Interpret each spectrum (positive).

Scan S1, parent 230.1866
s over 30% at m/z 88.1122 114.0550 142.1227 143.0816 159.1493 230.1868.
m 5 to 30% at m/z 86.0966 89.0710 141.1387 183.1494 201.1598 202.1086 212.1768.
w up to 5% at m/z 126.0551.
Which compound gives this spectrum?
Fragments: 143.0816 C6H11N2O2+, 114.0550 C5H8NO2+. C11H24N3O2+; most likely C11H23N3O2 as [M+H]+. No structure assigned. Likely class: Carboxylic acids and derivatives. Estimated probability 0.99. RT = 3.2 min

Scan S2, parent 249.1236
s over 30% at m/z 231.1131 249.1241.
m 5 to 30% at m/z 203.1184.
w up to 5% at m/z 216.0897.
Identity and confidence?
Fragment formulas: 231.1131 C13H15N2O2+, 203.1184 C12H15N2O+. C13H17N2O3+; most likely C13H16N2O3 as [M+H]+. No structure assigned. Estimated probability 0.72. RT = 3.2 min

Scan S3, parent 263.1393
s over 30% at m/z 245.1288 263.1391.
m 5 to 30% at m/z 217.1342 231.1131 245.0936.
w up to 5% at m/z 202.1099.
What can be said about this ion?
Assigned ions: 245.1288 C14H17N2O2+, 231.1131 C13H15N2O2+, 217.1342 C13H17N2O+. C14H19N2O3+; most likely C14H18N2O3 as [M+H]+. No structure assigned. Estimated probability 0.73. RT = 3.2 min

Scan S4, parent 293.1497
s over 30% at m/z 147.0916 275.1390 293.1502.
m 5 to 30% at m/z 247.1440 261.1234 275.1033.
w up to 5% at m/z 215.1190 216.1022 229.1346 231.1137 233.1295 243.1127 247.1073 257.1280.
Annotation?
Fragments: 275.1390 C15H19N2O3+, 261.1234 C14H17N2O3+, 147.0916 C9H11N2+. Ion formula C15H21N2O4+; adduct and structure open. Estimated probability 0.98. RT = 3.4 min

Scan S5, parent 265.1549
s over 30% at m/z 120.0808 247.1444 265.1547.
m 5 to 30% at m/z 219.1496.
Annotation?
Fragment formulas: 247.1444 C14H19N2O2+, 120.0808 C8H10N+. C14H21N2O3+; most likely C14H20N2O3 as [M+H]+. No structure assigned. Likely class: Carboxylic acids and derivatives. Estimated probability 0.95. RT = 3.2 min

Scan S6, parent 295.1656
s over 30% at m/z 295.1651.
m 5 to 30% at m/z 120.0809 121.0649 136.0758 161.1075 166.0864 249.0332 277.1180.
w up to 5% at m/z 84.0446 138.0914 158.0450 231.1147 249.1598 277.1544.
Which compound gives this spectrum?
Fragments: 166.0864 C9H12NO2+, 161.1075 C10H13N2+, 120.0809 C8H10N+. Ion formula C15H23N2O4+; adduct and structure open. Estimated probability 0.99. RT = 3.2 min

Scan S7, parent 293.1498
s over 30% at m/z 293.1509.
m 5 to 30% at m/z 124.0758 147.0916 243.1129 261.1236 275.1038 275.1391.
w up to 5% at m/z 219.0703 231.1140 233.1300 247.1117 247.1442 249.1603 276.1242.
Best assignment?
Main product ions: 275.1391 C15H19N2O3+, 261.1236 C14H17N2O3+, 247.1442 C14H19N2O2+, 243.1129 C14H15N2O2+, 147.0916 C9H11N2+, 124.0758 C7H10NO+. Ion formula C15H21N2O4+; adduct and structure open. Estimated probability 0.98. RT = 3.3 min

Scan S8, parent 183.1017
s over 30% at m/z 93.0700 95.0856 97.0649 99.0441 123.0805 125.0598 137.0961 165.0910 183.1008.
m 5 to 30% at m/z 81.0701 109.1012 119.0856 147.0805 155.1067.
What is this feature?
Fragments: 165.0910 C10H13O2+, 137.0961 C9H13O+, 125.0598 C7H9O2+, 99.0441 C5H7O2+. Ion formula C10H15O3+; adduct and structure open. Estimated probability 1.00. RT = 3.2 min

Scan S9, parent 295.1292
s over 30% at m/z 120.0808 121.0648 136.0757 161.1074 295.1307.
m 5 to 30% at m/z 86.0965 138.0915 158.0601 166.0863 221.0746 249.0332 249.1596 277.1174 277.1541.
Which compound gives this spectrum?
Main product ions: 161.1074 C10H13N2+, 136.0757 C8H10NO+, 120.0808 C8H10N+. C14H19N2O5+; most likely C14H18N2O5 as [M+H]+. No structure assigned. Likely class: Carboxylic acids and derivatives. Estimated probability 0.96. RT = 3.2 min

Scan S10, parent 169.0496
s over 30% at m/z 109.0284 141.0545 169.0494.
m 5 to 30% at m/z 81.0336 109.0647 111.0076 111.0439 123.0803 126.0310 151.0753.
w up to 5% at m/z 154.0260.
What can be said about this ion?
Fragments: 141.0545 C7H9O3+, 109.0284 C6H5O2+. Ion formula C8H9O4+; adduct and structure open. Estimated probability 1.00. RT = 3.4 min

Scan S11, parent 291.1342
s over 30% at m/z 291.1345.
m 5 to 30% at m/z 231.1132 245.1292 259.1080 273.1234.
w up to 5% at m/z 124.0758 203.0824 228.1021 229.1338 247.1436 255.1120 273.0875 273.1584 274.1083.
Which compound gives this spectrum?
Fragments: 273.1234 C15H17N2O3+, 259.1080 C14H15N2O3+, 247.1436 C14H19N2O2+, 245.1292 C14H17N2O2+, 231.1132 C13H15N2O2+, 203.0824 C11H11N2O2+. Ion formula C15H19N2O4+; adduct and structure open. Estimated probability 0.99. RT = 3.3 min

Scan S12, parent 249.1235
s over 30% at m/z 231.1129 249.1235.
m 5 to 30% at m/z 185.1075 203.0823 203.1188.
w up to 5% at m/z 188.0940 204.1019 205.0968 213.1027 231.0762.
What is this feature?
Peaks explained: 231.1129 C13H15N2O2+, 203.1188 C12H15N2O+, 185.1075 C12H13N2+. Ion formula C13H17N2O3+; adduct and structure open. Estimated probability 1.00. RT = 3.4 min

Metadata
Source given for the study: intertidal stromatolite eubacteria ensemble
Mass spectrometer: Q Exactive
Setting: stromatolite barrage pool
Material: pool water (dissolved organic matter)
Method: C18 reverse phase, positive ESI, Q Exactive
Site: S7
Title: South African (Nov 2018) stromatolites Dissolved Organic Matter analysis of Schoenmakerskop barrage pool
